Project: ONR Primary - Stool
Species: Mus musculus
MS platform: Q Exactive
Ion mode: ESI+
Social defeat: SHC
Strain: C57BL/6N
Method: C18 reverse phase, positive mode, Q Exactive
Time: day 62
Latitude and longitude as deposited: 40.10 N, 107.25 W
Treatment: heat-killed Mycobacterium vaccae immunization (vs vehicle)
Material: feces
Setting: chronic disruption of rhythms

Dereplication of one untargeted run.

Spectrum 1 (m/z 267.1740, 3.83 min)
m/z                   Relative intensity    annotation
69.0703               23
81.0702               90                    C6H9+ (C13H14O lost)
95.0857               85                    C7H11+ (C12H12O lost)
119.0854              22
143.0856              23
145.1014              47                    C11H13+ (C8H10O lost)
155.0855              53                    C12H11+ (C7H12O lost)
157.1015              27
167.0859              79                    C13H11+ (C6H12O lost)
169.1015              112                   C13H13+ (C6H10O lost)
173.0964              124                   C12H13O+ (C7H10 lost)
181.1014              76                    C14H13+ (C5H10O lost)
183.1165              87                    C14H15+ (C5H8O lost)
185.0959              50                    C13H13O+ (C6H10 lost)
187.1121              112                   C13H15O+ (C6H8 lost)
193.1010              58                    C15H13+ (C4H10O lost)
195.1170              55                    C15H15+ (C4H8O lost)
197.0968              121                   C14H13O+ (C5H10 lost)
199.1120              74                    C14H15O+ (C5H8 lost)
207.1172              63                    C16H15+ (C3H8O lost)
209.1329              156                   C16H17+ (C3H6O lost)
210.1401              59
211.1120              999                   C15H15O+ (C4H8 lost)
212.1153              49
225.1275              143                   C16H17O+ (C3H6 lost)
238.1716              56
249.1655              92
267.1743              631                   precursor
Interpretation: Composition C19H23O+; not identified further.

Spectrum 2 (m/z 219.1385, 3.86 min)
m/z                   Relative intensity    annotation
67.0546               41                    C5H7+ (C9H12O2 lost)
79.0543               60                    C6H7+ (C8H12O2 lost)
81.0701               325                   C6H9+ (C8H10O2 lost)
91.0542               108                   C7H7+ (C7H12O2 lost)
93.0701               245                   C7H9+ (C7H10O2 lost)
95.0855               217                   C7H11+ (C7H8O2 lost)
100.9426              30
105.0699              147                   C8H9+ (C6H10O2 lost)
107.0855              116                   C8H11+ (C6H8O2 lost)
117.0698              62                    C9H9+ (C5H10O2 lost)
119.0858              112                   C9H11+ (C5H8O2 lost)
121.1012              41                    C9H13+ (C5H6O2 lost)
123.0808              96                    C8H11O+ (C6H8O lost)
131.0857              240                   C10H11+ (C4H8O2 lost)
135.1174              39
145.1013              258                   C11H13+ (C3H6O2 lost)
157.1005              28
159.1170              143                   C12H15+ (C2H4O2 lost)
163.1126              35
173.0601              34
173.1326              999                   C13H17+ (CH2O2 lost)
183.1173              31
186.1220              25
191.1432              35
201.1276              192                   C14H17O+ (H2O lost)
201.1641              46
219.1383              762                   precursor
Interpretation: Composition C14H19O2+; not identified further.

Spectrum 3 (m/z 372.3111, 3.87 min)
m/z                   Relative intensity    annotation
58.0656               152                   C3H8N+
60.0813               999                   C3H10N+
71.0859               67                    C5H11+
83.0856               26
97.1013               77                    C7H13+
99.0807               75                    C6H11O+
107.0857              22
125.0961              105                   C8H13O+
189.1124              85                    C9H17O4+ (C12H25N lost)
354.2546              52
372.3120              75                    precursor
Interpretation: Composition C21H42NO4+; not identified further.

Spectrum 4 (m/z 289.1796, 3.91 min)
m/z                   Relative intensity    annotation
69.0702               70                    C5H9+
81.0702               75                    C6H9+
91.0545               25
93.0697               30
95.0492               41                    C6H7O+ (C12H18O2 lost)
95.0857               101                   C7H11+ (C11H14O3 lost)
105.0697              32
107.0856              33
109.1012              75                    C8H13+ (C10H12O3 lost)
119.0857              40                    C9H11+ (C9H14O3 lost)
121.0651              24
121.1010              42                    C9H13+ (C9H12O3 lost)
137.0599              162                   C8H9O2+ (C10H16O lost)
147.0804              36
147.1177              29
149.0592              27
163.0757              999                   C10H11O2+ (C8H14O lost)
173.0971              26
175.0765              31
177.0913              875                   C11H13O2+ (C7H12O lost)
187.1477              28
189.0910              97                    C12H13O2+ (C6H12O lost)
191.1066              26
225.1637              32
243.1744              45                    C17H23O+ (CH2O2 lost)
265.1979              26
271.1700              109                   C18H23O2+ (H2O lost)
289.1803              908                   precursor
Interpretation: Composition C18H25O3+; not identified further.

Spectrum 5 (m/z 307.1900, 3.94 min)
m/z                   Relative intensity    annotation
69.0703               84                    C5H9+
71.0494               48                    C4H7O+
81.0701               105                   C6H9+
84.0806               55
95.0493               47                    C6H7O+
95.0857               227                   C7H11+
97.0651               77                    C6H9O+
97.1013               52                    C7H13+
105.0704              65                    C8H9+
107.0859              64                    C8H11+
109.0649              74                    C7H9O+ (C11H18O3 lost)
109.1014              59                    C8H13+ (C10H14O4 lost)
111.0804              95                    C7H11O+ (C11H16O3 lost)
121.1013              70                    C9H13+ (C9H14O4 lost)
125.0960              47                    C8H13O+ (C10H14O3 lost)
127.0757              58                    C7H11O2+ (C11H16O2 lost)
133.1024              44                    C10H13+ (C8H14O4 lost)
137.0598              999                   C8H9O2+ (C10H18O2 lost)
147.1170              61                    C11H15+ (C7H12O4 lost)
162.0911              46
163.0756              576                   C10H11O2+ (C8H16O2 lost)
177.0917              305                   C11H13O2+ (C7H14O2 lost)
216.1012              65
253.1592              46                    C18H21O+ (3 H2O lost)
271.1695              87                    C18H23O2+ (2 H2O lost)
289.1796              598                   C18H25O3+ (H2O lost)
290.2118              550
307.1898              85                    precursor
Interpretation: Composition C18H27O4+; not identified further.

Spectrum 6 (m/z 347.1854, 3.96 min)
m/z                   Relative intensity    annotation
84.0811               35
95.0858               22
105.0696              20
145.1016              36
159.0806              101                   C11H11O+ (C9H16O4 lost)
161.0600              86                    C10H9O2+ (C10H18O3 lost)
185.0952              24
187.1119              59                    C13H15O+ (C7H12O4 lost)
201.0912              999                   C13H13O2+ (C7H14O3 lost)
202.0940              51
213.0910              79                    C14H13O2+ (C6H14O3 lost)
218.1911              62
219.1022              34
227.1069              89                    C15H15O2+ (C5H12O3 lost)
265.1589              30
283.1693              118                   C19H23O2+ (CH2O2 + H2O lost)
301.1786              25
329.1751              567                   C20H25O4+ (H2O lost)
329.2122              31
347.1870              133                   precursor
Interpretation: Composition C20H27O5+; not identified further.

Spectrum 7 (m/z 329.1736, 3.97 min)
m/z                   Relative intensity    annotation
107.0856              26                    C8H11+
121.1022              20
144.1384              27
145.1008              44
159.0809              62
161.0599              75                    C10H9O2+ (C10H16O2 lost)
169.1013              24
173.0972              20                    C12H13O+ (C8H12O3 lost)
173.1172              29
185.0957              22
187.1126              31                    C13H15O+ (C7H10O3 lost)
201.0912              999                   C13H13O2+ (C7H12O2 lost)
202.0943              25
213.0914              61                    C14H13O2+ (C6H12O2 lost)
227.1071              107                   C15H15O2+ (C5H10O2 lost)
265.1589              22                    C19H21O+ (CH2O2 + H2O lost)
283.1692              99                    C19H23O2+ (CH2O2 lost)
Interpretation: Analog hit: 1,4a-dimethyl-9-oxo-7-propan-2-yl-3,4,10,10a-tetrahydro-2H-phenanthrene-1-carboxylic acid | CC(C)c1ccc2c(c1)C(=O)CC1C(C)(C(=O)O)CCCC21C | [M+H]+ | delta +13.9793 | +O -H2. (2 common, 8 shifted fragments) Formula C20H24O4, [M+H]+. The formula is firmer than the structure. May be an in-source fragment of 6.

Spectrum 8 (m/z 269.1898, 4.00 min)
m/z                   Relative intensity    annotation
79.0550               38                    C6H7+ (C13H18O lost)
95.9184               34
107.0855              64                    C8H11+ (C11H14O lost)
109.1018              58                    C8H13+ (C11H12O lost)
129.0701              39                    C10H9+ (C9H16O lost)
157.1016              74                    C12H13+ (C7H12O lost)
169.1019              43                    C13H13+ (C6H12O lost)
169.7893              50
175.1121              72                    C12H15O+ (C7H10 lost)
183.1169              38                    C14H15+ (C5H10O lost)
189.1286              80                    C13H17O+ (C6H8 lost)
195.1174              63                    C15H15+ (C4H10O lost)
209.1318              62
212.1143              48
213.1275              53                    C15H17O+ (C4H8 lost)
225.0309              42
251.1793              257                   C19H23+ (H2O lost)
269.1899              999                   precursor
Interpretation: Composition C19H25O+; not identified further.
Possible structures (probability): CC12CCC(O)CC1=CCC1=C2CCC2(C)C(=O)CCC12 as [M+H-H2O]+: 41%; CC12CCC3C(=CC=C4C=CCCC43C)C1CCC2=O as [M+H]+: 12%; other: 47%

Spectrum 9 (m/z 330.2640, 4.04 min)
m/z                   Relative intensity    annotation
69.9363               48
81.0697               66                    C6H9+
95.0857               91                    C7H11+
109.1011              77                    C8H13+
125.0961              63                    C8H13O+
126.1275              93                    C8H16N+
144.1383              999                   C8H18NO+ (C10H18O3 lost)
155.1072              111                   C9H15O2+ (C9H21NO2 lost)
173.1177              344                   C9H17O3+ (C9H19NO lost)
198.1492              73                    C11H20NO2+ (C7H16O2 lost)
216.1594              56                    C11H22NO3+ (C7H14O lost)
295.2281              77                    C18H31O3+ (H2O + NH3 lost)
312.2532              108                   C18H34NO3+ (H2O lost)
330.2636              467                   precursor
Interpretation: Composition C18H36NO4+; not identified further.

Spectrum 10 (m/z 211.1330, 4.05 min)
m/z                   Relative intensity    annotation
79.0547               164                   C6H7+ (C6H12O3 lost)
81.0336               273                   C5H5O+ (C7H14O2 lost)
81.0701               846                   C6H9+ (C6H10O3 lost)
91.0545               305                   C7H7+ (C5H12O3 lost)
93.0702               186                   C7H9+ (C5H10O3 lost)
95.0493               215                   C6H7O+ (C6H12O2 lost)
95.0854               407                   C7H11+ (C5H8O3 lost)
105.0699              346                   C8H9+ (C4H10O3 lost)
107.0851              170                   C8H11+ (C4H8O3 lost)
119.0857              637                   C9H11+ (C3H8O3 lost)
147.1169              999                   C11H15+ (CH2O2 + H2O lost)
153.0063              176
155.0856              660
157.1018              270                   C12H13+ (3 H2O lost)
167.0706              181                   C9H11O3+ (C3H8 lost)
169.1017              957
175.1118              311                   C12H15O+ (2 H2O lost)
183.1174              235
196.1246              360
211.1330              379                   precursor
Interpretation: Composition C12H19O3+; not identified further.

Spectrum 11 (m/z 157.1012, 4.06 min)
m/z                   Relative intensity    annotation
55.0550               15
110.0715              24
125.0024              24
128.0621              16
129.0700              346                   C10H9+ (C2H4 lost)
141.0699              69                    C11H9+ (CH4 lost)
142.0778              465                   C11H10+•
157.1014              999                   precursor
Interpretation: Composition C12H13+; not identified further.

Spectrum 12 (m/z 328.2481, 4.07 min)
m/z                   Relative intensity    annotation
55.0549               29
58.0657               22
71.0859               164                   C5H11+
83.0856               29
93.0699               42                    C7H9+
95.0857               58                    C7H11+
97.1009               28
99.0803               261                   C6H11O+
100.1122              999                   C6H14N+
107.0855              60                    C8H11+
125.0962              38
139.1119              52                    C9H15O+ (C9H19NO3 lost)
142.1225              283                   C8H16NO+ (C10H18O3 lost)
147.1181              32
149.1337              30
154.1226              40                    C9H16NO+ (C9H18O3 lost)
156.1388              52                    C9H18NO+ (C9H16O3 lost)
163.0743              24
172.0336              26
173.1173              34
196.1335              324                   C11H18NO2+ (C7H16O2 lost)
212.1640              40                    C12H22NO2+ (C6H12O2 lost)
214.1441              181                   C11H20NO3+ (C7H14O lost)
292.2253              51
303.2934              28
310.2387              49                    C18H32NO3+ (H2O lost)
328.2479              161                   precursor
Interpretation: Composition C18H34NO4+; not identified further.

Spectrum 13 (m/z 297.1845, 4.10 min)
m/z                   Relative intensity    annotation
95.0493               37
111.0442              90                    C6H7O2+ (C14H18 lost)
113.0597              70                    C6H9O2+ (C14H16 lost)
125.0598              39
131.0854              41                    C10H11+ (C10H14O2 lost)
143.0857              53                    C11H11+ (C9H14O2 lost)
147.1170              69                    C11H15+ (C9H10O2 lost)
155.0859              32
159.1172              42                    C12H15+ (C8H10O2 lost)
167.0858              59                    C13H11+ (C7H14O2 lost)
169.1019              44                    C13H13+ (C7H12O2 lost)
173.1327              198                   C13H17+ (C7H8O2 lost)
181.1016              80                    C14H13+ (C6H12O2 lost)
185.1334              28
187.1486              69                    C14H19+ (C6H6O2 lost)
195.1172              30
197.1324              70                    C15H17+ (C5H8O2 lost)
199.1487              37
207.1170              26
209.1327              999                   C16H17+ (C4H8O2 lost)
210.1366              36
211.1485              32
223.1490              29
237.1277              96                    C17H17O+ (C3H8O lost)
251.1796              516                   C19H23+ (CH2O2 lost)
269.1900              32
279.1748              76                    C20H23O+ (H2O lost)
297.1853              664                   precursor
Interpretation: C20H25O2+; most likely C20H24O2 as [M+H]+. No structure assigned.
Possible structures for C20H24O2 [M+H]+ (probability): CC(C)c1ccc2c(c1)CCC1C3=C(CCC21C)C(=O)OC3: 44%; other: 56%

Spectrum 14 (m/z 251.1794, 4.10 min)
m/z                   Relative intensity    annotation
81.0701               21
95.0856               19
153.0701              23
167.0857              281                   C13H11+ (C6H12 lost)
179.0858              31
180.0935              30
181.1015              76                    C14H13+ (C5H10 lost)
193.1012              46                    C15H13+ (C4H10 lost)
194.1092              25
195.1169              24
207.1171              22
208.1247              83
209.1327              857                   C16H17+ (C3H6 lost)
210.1360              39
222.1404              21
233.1660              18
251.1797              999                   precursor
Interpretation: Composition C19H23+; not identified further.

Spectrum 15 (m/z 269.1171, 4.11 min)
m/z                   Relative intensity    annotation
107.0493              58                    C7H7O+ (C10H10O2 lost)
121.0647              95                    C8H9O+ (C9H8O2 lost)
133.0647              38
147.0805              37
175.0755              999                   C11H11O2+ (C6H6O lost)
176.0781              26
223.1118              27
227.1074              44                    C15H15O2+ (C2H2O lost)
251.1068              431                   C17H15O2+ (H2O lost)
269.1172              628                   precursor
Interpretation: Composition C17H17O3+; not identified further.

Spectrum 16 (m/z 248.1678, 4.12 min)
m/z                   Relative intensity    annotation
52.0735               77
56.0305               86
57.0366               86
61.0111               124                   C2H5S+ (C10H21NO2 lost)
69.0702               223                   C5H9+ (C7H17NO2S lost)
93.0700               183                   C7H9+ (C5H17NO2S lost)
95.0853               186                   C7H11+ (C5H15NO2S lost)
105.0698              139                   C8H9+ (C4H17NO2S lost)
107.0855              161                   C8H11+ (C4H15NO2S lost)
109.1019              103                   C8H13+ (C4H13NO2S lost)
116.1151              120
119.0858              124                   C9H11+ (C3H15NO2S lost)
135.1170              622                   C10H15+ (C2H11NO2S lost)
145.1012              123
153.1273              999                   C10H17O+ (C2H9NOS lost)
166.0538              98
187.1482              121
204.1743              184
231.1416              928                   C12H23O2S+ (NH3 lost)
Interpretation: Composition C12H26NO2S+; not identified further.

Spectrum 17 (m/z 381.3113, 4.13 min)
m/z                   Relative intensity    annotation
54.9468               27
67.0546               42                    C5H7+
69.0702               39
70.0182               29
72.0811               999                   C4H10N+
79.0544               36
81.0701               62                    C6H9+
89.1074               522                   C4H13N2+
93.0695               38
95.0856               139                   C7H11+
98.0601               48                    C5H8NO+
107.0852              32
109.1012              37
131.0856              48                    C10H11+
145.1007              37
181.9710              36
181.9892              29
187.1115              38
196.1725              31
235.1705              32
249.1963              55                    C15H25N2O+ (C7H16O2 lost)
292.2275              57                    C18H30NO2+ (C4H11NO lost)
328.2655              47
346.2737              67                    C22H36NO2+ (H2O + NH3 lost)
363.1749              42
363.3017              321                   C22H39N2O2+ (H2O lost)
381.3134              271                   precursor
Interpretation: C22H41N2O3+; most likely C22H40N2O3 as [M+H]+. No structure assigned.
Possible structures for C22H40N2O3 [M+H]+ (probability): CCCCCC(O)C=CC1CCC(=O)C1CCCCC(=O)NCCCCN (in silico): 11%; other: 89%

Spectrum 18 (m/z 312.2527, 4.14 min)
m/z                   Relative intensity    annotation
62.9726               43
67.0546               84                    C5H7+
69.0702               71                    C5H9+
81.0705               180                   C6H9+
83.0858               68                    C6H11+
91.0541               60                    C7H7+
93.0700               65                    C7H9+
95.0857               96                    C7H11+
107.0858              78                    C8H11+
107.1302              53
121.1008              97                    C9H13+ (C9H21NO3 lost)
142.1232              54                    C8H16NO+ (C10H18O2 lost)
172.1337              60                    C9H18NO2+ (C9H16O lost)
198.7718              51
233.8754              56
261.8445              51
294.2094              96
294.2434              205                   C18H32NO2+ (H2O lost)
312.2533              999                   precursor
Interpretation: Composition C18H34NO3+; not identified further.

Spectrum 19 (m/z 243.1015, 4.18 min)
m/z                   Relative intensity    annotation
105.0700              139                   C8H9+ (C7H6O3 lost)
107.0492              549                   C7H7O+ hydroxybenzyl
123.0441              843                   C7H7O2+ (C8H8O lost)
133.0649              999                   C9H9O+ (C6H6O2 lost)
137.0598              24                    C8H9O2+ (C7H6O lost)
149.0599              64                    C9H9O2+ (C6H6O lost)
159.1168              25
183.1170              55
197.1328              21
225.1259              22
243.1021              116                   precursor
Interpretation: Putatively Equol (C15H14O3, [M+H]+): Oc1ccc(C2COc3cc(O)ccc3C2)cc1

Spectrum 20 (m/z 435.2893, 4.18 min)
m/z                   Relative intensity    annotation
81.0702               146                   C6H9+
93.0699               80                    C7H9+
95.0855               186                   C7H11+
105.0699              157                   C8H9+
107.0855              148                   C8H11+
119.0854              192                   C9H11+
121.1016              76                    C9H13+
133.1013              160                   C10H13+
145.1016              261                   C11H13+
147.1170              61                    C11H15+
157.1019              193                   C12H13+
159.1168              265                   C12H15+
161.0965              71                    C11H13O+
161.1322              147                   C12H17+
171.1171              168                   C13H15+
173.1331              189                   C13H17+
185.1324              130                   C14H17+
187.1117              65                    C13H15O+
187.1484              80                    C14H19+
189.1274              75                    C13H17O+
197.1329              175                   C15H17+
211.1484              122                   C16H19+
215.1435              130                   C15H19O+
228.0480              176
229.0554              78
389.2852              78                    C28H37O+ (CH2O2 lost)
417.2795              161                   C29H37O2+ (H2O lost)
435.2896              999                   precursor
Interpretation: Composition C29H39O3+; not identified further.
